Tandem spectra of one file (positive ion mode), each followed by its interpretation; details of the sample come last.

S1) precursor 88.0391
1) 88.039;48 <C3H6NO2+ (precursor)>
2) 81.108;6
3) 70.065;6
4) 70.029;26 <C3H4NO+ loss of H2O>
5) 50.047;6
6) 43.018;12 <C2H3O+ loss of CH3NO>
7) 42.034;100 <C2H4N+ loss of CH2O2>
Annotation: The ion is C3H6NO2+. Likely class: Carboxylic acids and derivatives. Possibly formed in the source. tR 14.4 min. CE 50.

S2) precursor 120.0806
1) 120.081;100 <C8H10N+ (precursor)>
2) 107.039;1
3) 103.054;49 <C8H7+ loss of NH3>
4) 102.055;7
5) 93.070;8 <C7H9+ loss of HCN>
6) 91.054;5 <C7H7+ loss of CH3N>
7) 89.914;1
8) 84.044;2
9) 77.038;4 <C6H5+ loss of C2H5N>
10) 74.060;31
11) 57.033;2
12) 56.049;29 <C3H6N+ loss of C5H4>
Annotation: The ion is C8H10N+. Possibly formed in the source. tR 14.4 min. CE 50.

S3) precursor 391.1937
1) 391.195;29 <C14H27N6O7+ (precursor)>
2) 217.081;10 <C8H13N2O5+ loss of C6H14N4O2>
3) 189.087;30
4) 175.119;67 <C6H15N4O2+>
5) 158.093;25 <C6H12N3O2+>
6) 130.098;12 <C5H12N3O+>
7) 126.055;28 <C6H8NO2+>
8) 116.071;31 <C5H10NO2+>
9) 112.087;15 <C5H10N3+>
10) 102.055;26 <C4H8NO2+>
11) 98.060;10 <C5H8NO+>
12) 87.055;12 <C3H7N2O+>
13) 85.028;12 <C4H5O2+>
14) 84.081;12 <C5H10N+>
15) 84.044;36 <C4H6NO+>
16) 70.065;100 <C4H8N+>
17) 60.056;28
18) 60.044;43 <C2H6NO+>
Annotation: Ion C14H27N6O7+, likely [M+H]+ of C14H26N6O7; structure open. Likely class: Polypeptides. tR 14.4 min. CE 50.
Chance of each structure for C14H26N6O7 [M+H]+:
  Ser-Glu-Arg, NC(N)=NCCCC(NC(=O)C(CCC(=O)O)NC(=O)C(N)CO)C(=O)O (48%)
  Glu-Ser-Arg, NC(N)=NCCCC(NC(=O)C(CO)NC(=O)C(N)CCC(=O)O)C(=O)O (4%)
  something else (48%)

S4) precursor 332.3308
1) 332.331;43 <C23H42N+ (precursor)>
2) 240.268;25 <C16H34N+ loss of C7H8>
3) 223.846;3
4) 214.025;3
5) 98.899;3
6) 91.054;100 <C7H7+>
7) 84.081;5 <C5H10N+>
8) 58.065;42 <C3H8N+>
Annotation: The ion is C23H42N+. Likely class: Benzene and substituted derivatives. tR 14.4 min. CE 50.

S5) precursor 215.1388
1) 215.139;3 <C10H19N2O3+ (precursor)>
2) 116.070;2
3) 72.081;4
4) 70.065;100 <C4H8N+ loss of C6H11NO3>
Annotation: The ion is C10H19N2O3+. Likely class: Carboxylic acids and derivatives. Possibly formed in the source. tR 14.4 min. CE 50.

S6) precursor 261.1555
1) 147.113;12 <C6H15N2O2+ loss of C4H6N2O2>
2) 130.087;23 <C6H12NO2+ loss of C4H9N3O2>
3) 129.102;30 <C6H13N2O+ loss of C4H8N2O3>
4) 116.070;10 <C5H10NO2+ loss of C5H11N3O2>
5) 110.072;11 <C5H8N3+ loss of C5H13NO4>
6) 86.097;20 <C5H12N+ loss of C5H9N3O4>
7) 85.084;14
8) 84.081;100 <C5H10N+ loss of C5H11N3O4>
9) 70.065;18 <C4H8N+ loss of C6H13N3O4>
Annotation: Ion C10H21N4O4+, likely [M+H]+ of C10H20N4O4; structure open. tR 14.4 min. CE 50.

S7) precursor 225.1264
1) 225.127;28 <C8H21N2O3S+ (precursor)>
2) 168.069;40 <C5H14NO3S+ loss of C3H7N>
3) 158.856;11
4) 86.096;18 <C5H12N+ loss of C3H9NO3S>
5) 84.044;30 <C4H6NO+ loss of C4H15NO2S>
6) 58.065;100 <C3H8N+ loss of C5H13NO3S>
Annotation: The ion is C8H21N2O3S+. Likely class: Organic sulfonic acids and derivatives. tR 14.4 min. CE 50.
Chance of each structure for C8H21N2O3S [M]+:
  3-aminopropyl-dimethyl-(3-sulfopropyl)azanium, C[N+](C)(CCCN)CCCS(=O)(=O)O (30%)
  something else (70%)

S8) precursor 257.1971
1) 249.729;9
2) 223.143;48
3) 139.087;41 <C7H11N2O+ loss of C5H14N2O>
4) 130.086;12 <C6H12NO2+ loss of C6H13N3>
5) 129.102;26 <C6H13N2O+ loss of C6H12N2O>
6) 110.071;16 <C5H8N3+ loss of C7H17NO2>
7) 103.057;9
8) 98.096;92 <C6H12N+ loss of C6H13N3O2>
9) 98.061;15 <C5H8NO+ loss of C7H17N3O>
10) 84.081;100 <C5H10N+ loss of C7H15N3O2>
11) 70.065;47 <C4H8N+ loss of C8H17N3O2>
Annotation: The ion is C12H25N4O2+. Likely class: Carboxylic acids and derivatives. tR 14.4 min. CE 50.

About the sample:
Mass spectrometer: Thermo Orbitrap Exploris 240
Run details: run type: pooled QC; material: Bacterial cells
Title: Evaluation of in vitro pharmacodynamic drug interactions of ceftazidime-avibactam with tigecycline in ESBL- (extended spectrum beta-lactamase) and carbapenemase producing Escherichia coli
